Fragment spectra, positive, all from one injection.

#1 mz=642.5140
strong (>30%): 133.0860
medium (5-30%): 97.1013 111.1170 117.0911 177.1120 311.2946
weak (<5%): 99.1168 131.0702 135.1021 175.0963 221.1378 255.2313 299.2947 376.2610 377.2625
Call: Likely formula C33H68O10 ([M+NH4]+, ion C33H72NO10+). Class: Organooxygen compounds. tR 25.4 min.
Ranked candidates for C33H68O10 [M+NH4]+: CCCCCCCCCCCCCCCOCCOCCOCCOCCOCCOCCOCCOCCOCCO: 0.30 | CCCCCCCCC(C)CCCCCOCCOCCOCCOCCOCCOCCOCCOCCOCCO (in silico): 0.03 | other: 0.67
Assigned peaks: 311.2946 = C20H39O2+ | 177.1120 = C8H17O4+ | 133.0860 = C6H13O3+ | 117.0911 = C6H13O2+ | 111.1170 = C8H15+ | 97.1013 = C7H13+

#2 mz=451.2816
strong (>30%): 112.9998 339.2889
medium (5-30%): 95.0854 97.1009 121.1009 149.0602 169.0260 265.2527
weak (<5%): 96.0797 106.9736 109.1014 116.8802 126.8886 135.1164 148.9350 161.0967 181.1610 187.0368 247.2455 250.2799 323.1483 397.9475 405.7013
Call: Likely formula C22H43O7P ([M+H]+, ion C22H44O7P+). Class: Glycerophospholipids. tR 18.7 min.
Ranked candidates for C22H43O7P [M+H]+: CCCCCCCCC=CCCCCCCCC(=O)OCC(O)COP(=O)(O)OC: 0.37 | CCCCCCCCC=CCCCCCCCC(=O)OC(CO)COP(=O)(O)OC: 0.13 | other: 0.50
Assigned peaks: 339.2889 = C21H39O3+ (loss of CH5O4P) | 265.2527 = C18H33O+ (loss of C4H11O6P) | 169.0260 = C4H10O5P+ | 149.0602 = C9H9O2+ | 135.1164 = C10H15+ | 121.1009 = C9H13+ | 112.9998 = CH6O4P+ | 109.1014 = C8H13+ | 97.1009 = C7H13+ | 95.0854 = C7H11+

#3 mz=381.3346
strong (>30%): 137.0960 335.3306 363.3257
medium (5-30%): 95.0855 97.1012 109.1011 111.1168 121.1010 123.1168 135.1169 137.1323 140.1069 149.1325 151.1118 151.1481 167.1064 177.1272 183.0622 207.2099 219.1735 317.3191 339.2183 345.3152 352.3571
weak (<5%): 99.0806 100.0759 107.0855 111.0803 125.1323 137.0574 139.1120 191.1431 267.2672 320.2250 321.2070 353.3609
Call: The ion is C24H45O3+. tR 26.8 min.
Assigned peaks: 363.3257 = C24H43O2+ (loss of H2O) | 345.3152 = C24H41O+ (loss of 2 H2O) | 335.3306 = C23H43O+ (loss of CH2O2) | 317.3191 = C23H41+ (loss of CH2O2 + H2O) | 207.2099 = C15H27+ (loss of C9H18O3) | 177.1272 = C12H17O+ | 167.1064 = C10H15O2+ | 151.1481 = C11H19+ | 151.1118 = C10H15O+ | 149.1325 = C11H17+ | 137.1323 = C10H17+ | 137.0960 = C9H13O+ | 135.1169 = C10H15+ | 123.1168 = C9H15+ | 121.1010 = C9H13+ | 111.1168 = C8H15+ | 109.1011 = C8H13+ | 107.0855 = C8H11+ | 99.0806 = C6H11O+ | 97.1012 = C7H13+ | 95.0855 = C7H11+

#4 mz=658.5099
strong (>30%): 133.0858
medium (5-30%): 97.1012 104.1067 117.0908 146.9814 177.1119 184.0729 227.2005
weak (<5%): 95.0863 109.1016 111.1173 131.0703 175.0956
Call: Likely formula C33H68O11 ([M+NH4]+, ion C33H72NO11+). Class: Organooxygen compounds. tR 20.9 min.
Ranked candidates for C33H68O11 [M+NH4]+: CC(C)CCCCCCCCCCOCCOCCOCCOCCOCCOCCOCCOCCOCCOCCO: 0.24 | C13-Alcohol-10-ethoxylate, CCCCCCCCCCCCCOCCOCCOCCOCCOCCOCCOCCOCCOCCOCCO: 0.20 | other: 0.56
Assigned peaks: 227.2005 = C14H27O2+ | 177.1119 = C8H17O4+ | 133.0858 = C6H13O3+ | 117.0908 = C6H13O2+ | 97.1012 = C7H13+

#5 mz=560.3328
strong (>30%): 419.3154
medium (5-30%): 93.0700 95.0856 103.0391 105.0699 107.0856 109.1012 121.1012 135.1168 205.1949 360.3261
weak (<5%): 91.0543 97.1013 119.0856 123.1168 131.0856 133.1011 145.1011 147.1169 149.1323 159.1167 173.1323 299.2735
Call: The ion is C28H51NO8P+. Class: Glycerophospholipids. tR 24.5 min.
Assigned peaks: 419.3154 = C26H43O4+ (loss of C2H8NO4P) | 360.3261 = C24H42NO+ | 205.1949 = C15H25+ | 135.1168 = C10H15+ | 121.1012 = C9H13+ | 109.1012 = C8H13+ | 107.0856 = C8H11+ | 105.0699 = C8H9+ | 103.0391 = C4H7O3+ | 95.0856 = C7H11+ | 93.0700 = C7H9+ | 91.0543 = C7H7+

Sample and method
Sample origin: Homo sapiens
Instrument: LTQ Orbitrap Velos
Sample metadata: method: lipidomics LC-MS/MS positive mode, HSS T3 column, LTQ Orbitrap Velos; treatment: mock infection; material: primary human airway epithelial cells; time: 0 h
Project: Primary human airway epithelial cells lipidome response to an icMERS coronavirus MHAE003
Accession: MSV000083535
